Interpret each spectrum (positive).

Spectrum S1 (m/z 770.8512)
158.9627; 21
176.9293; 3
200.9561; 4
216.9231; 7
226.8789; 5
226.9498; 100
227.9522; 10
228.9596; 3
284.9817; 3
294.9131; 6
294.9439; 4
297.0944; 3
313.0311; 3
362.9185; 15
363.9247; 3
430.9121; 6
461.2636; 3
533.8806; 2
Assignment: Unassigned. Retention time: 9.7 min.

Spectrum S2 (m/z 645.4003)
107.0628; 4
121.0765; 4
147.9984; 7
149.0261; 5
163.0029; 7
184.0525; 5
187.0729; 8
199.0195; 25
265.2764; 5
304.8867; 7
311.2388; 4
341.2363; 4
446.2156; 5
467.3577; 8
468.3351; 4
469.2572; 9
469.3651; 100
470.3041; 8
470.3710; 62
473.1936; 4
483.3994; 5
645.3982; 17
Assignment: Ion C35H58NaO9+, likely [M+Na]+ of C35H58O9; structure open. Estimated probability 0.92. Retention time: 6.9 min.
Assigned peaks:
  645.3982: C35H58NaO9+ precursor
  469.2572: C26H38NaO6+
  311.2388: C22H31O+
  199.0195: C6H8NaO6+

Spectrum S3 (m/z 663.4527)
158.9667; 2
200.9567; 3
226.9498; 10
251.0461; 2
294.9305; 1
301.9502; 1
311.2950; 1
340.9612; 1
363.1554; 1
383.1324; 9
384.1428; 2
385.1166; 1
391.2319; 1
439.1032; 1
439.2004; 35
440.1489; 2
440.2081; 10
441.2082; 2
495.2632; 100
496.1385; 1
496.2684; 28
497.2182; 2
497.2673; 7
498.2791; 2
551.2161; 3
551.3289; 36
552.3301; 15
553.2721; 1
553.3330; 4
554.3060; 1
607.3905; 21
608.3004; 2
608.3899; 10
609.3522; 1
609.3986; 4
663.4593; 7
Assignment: [M+H]+, C42H63O4P, CC(C)(C)c1ccc(OP(=O)(Oc2ccc(C(C)(C)C)cc2C(C)(C)C)Oc2ccc(C(C)(C)C)cc2C(C)(C)C)c(C(C)(C)C)c1, Tris(2,4-di-tert-butylphenyl)phosphate [level 2]. Class: Organic phosphoric acids and derivatives. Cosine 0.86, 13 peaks. Retention time: 9.9 min.
Assigned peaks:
  609.3986: C38H58O4P+
  607.3905: C38H56O4P+
  551.3289: C34H48O4P+
  495.2632: C30H40O4P+
  439.2004: C26H32O4P+

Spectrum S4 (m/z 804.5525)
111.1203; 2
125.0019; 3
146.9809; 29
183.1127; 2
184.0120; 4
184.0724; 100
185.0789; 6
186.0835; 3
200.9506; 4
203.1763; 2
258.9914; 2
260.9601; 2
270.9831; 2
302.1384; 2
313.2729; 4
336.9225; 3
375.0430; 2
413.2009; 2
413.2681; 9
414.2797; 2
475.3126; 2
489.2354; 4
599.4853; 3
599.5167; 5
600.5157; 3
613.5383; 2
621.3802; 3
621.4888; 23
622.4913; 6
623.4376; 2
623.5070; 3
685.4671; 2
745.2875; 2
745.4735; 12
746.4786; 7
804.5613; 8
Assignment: [M+H]+ of PC 38:7, C46H78NO8P. Estimated probability 0.91. Retention time: 8.2 min.
Assigned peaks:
  746.4786: C42H69NO8P+
  745.4735: C43H70O8P+
  185.0789: C9H13O4+
  184.0724: C5H15NO4P+

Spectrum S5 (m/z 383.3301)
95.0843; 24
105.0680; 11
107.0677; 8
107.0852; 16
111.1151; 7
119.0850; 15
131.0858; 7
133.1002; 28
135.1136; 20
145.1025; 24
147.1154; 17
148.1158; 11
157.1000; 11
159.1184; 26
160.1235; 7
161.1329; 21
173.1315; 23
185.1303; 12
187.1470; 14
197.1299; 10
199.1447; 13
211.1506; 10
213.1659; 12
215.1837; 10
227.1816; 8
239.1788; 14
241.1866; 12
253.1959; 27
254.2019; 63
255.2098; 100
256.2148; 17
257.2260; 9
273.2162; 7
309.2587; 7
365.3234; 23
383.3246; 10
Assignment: The ion is C27H43O+. Likely class: Steroids and steroid derivatives. Estimated probability 1.00. Retention time: 5.9 min.
Assigned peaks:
  383.3246: C27H43O+ precursor
  309.2587: C23H33+
  257.2260: C19H29+
  255.2098: C19H27+
  253.1959: C19H25+
  239.1788: C18H23+
  197.1299: C15H17+
  187.1470: C14H19+
  185.1303: C14H17+
  173.1315: C13H17+
  161.1329: C12H17+
  157.1000: C12H13+
  147.1154: C11H15+
  133.1002: C10H13+
  131.0858: C10H11+
  119.0850: C9H11+
  111.1151: C8H15+
  107.0852: C8H11+
  105.0680: C8H9+
  95.0843: C7H11+

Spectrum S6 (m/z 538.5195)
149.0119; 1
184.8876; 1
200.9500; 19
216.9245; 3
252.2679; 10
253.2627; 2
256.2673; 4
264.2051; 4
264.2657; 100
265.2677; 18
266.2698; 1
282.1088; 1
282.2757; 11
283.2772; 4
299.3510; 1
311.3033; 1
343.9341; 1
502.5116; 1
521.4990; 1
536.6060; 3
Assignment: Cer 18:1;O2/16:0, C34H67NO3, [M+H]+; ceramide by its class-specific fragments. Retention time: 9.4 min.
Assigned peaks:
  282.2757: C18H36NO+
  264.2657: C18H34N+
  252.2679: C17H34N+

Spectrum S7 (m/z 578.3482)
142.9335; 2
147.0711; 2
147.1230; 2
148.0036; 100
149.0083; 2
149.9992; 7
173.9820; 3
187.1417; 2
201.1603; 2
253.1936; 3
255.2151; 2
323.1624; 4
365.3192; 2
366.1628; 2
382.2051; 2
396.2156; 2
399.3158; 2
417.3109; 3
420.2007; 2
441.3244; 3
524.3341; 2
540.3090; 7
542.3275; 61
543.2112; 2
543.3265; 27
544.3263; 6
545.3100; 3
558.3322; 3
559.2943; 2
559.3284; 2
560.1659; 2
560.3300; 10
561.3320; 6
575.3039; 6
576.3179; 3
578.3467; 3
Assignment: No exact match. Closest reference: Taurodeoxycholic acid, CC(CCC(=O)NCCS(=O)(=O)O)C1CCC2C3CCC4CC(O)CCC4(C)C3CC(O)C12C ([M+Na]+ 522.2860), shifted by +56.0626 (+C4H8). (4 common, 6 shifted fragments) Likely C30H53NO6S, observed as [M+Na]+. The scaffold is a hypothesis. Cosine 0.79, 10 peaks. Retention time: 5.5 min.
Assigned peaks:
  578.3467: C30H53NNaO6S+ precursor
  560.3300: C30H51NNaO5S+

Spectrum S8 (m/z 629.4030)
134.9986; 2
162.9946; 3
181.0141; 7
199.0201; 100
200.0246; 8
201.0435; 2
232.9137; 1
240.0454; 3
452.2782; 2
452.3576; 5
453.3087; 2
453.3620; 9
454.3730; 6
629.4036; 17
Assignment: Ion C35H58NaO8+, likely [M+Na]+ of C35H58O8; structure open. Estimated probability 0.94. Retention time: 8.1 min.
Ranked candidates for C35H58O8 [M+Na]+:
  Cc1c(C)c2c(c(C)c1OC1OC(C(=O)O)C(O)C(O)C1O)CCC(C)(CCCC(C)CCCC(C)CCCC(C)C)O2 (in silico), p=14%
  other, p=86%
Assigned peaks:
  629.4036: C35H58NaO8+ precursor
  199.0201: C6H8NaO6+
  181.0141: C8H5O5+

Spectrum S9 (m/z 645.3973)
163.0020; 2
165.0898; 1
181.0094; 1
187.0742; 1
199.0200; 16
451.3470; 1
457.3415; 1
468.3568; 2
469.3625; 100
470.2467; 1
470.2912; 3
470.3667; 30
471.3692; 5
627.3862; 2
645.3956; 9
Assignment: Ion C35H58NaO9+, likely [M+Na]+ of C35H58O9; structure open. Estimated probability 0.97. Retention time: 6.7 min.
Assigned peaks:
  645.3956: C35H58NaO9+ precursor
  469.3625: C29H50NaO3+
  199.0200: C6H8NaO6+

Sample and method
Source given for the study: animalia
Mass spectrometer: maXis
Preparation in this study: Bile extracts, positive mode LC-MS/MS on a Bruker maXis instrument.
Material: bile
Method: positive mode LC-MS/MS, maXis
Project: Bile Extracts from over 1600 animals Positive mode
Tags: Bile Acids, Animals, Bile Salts
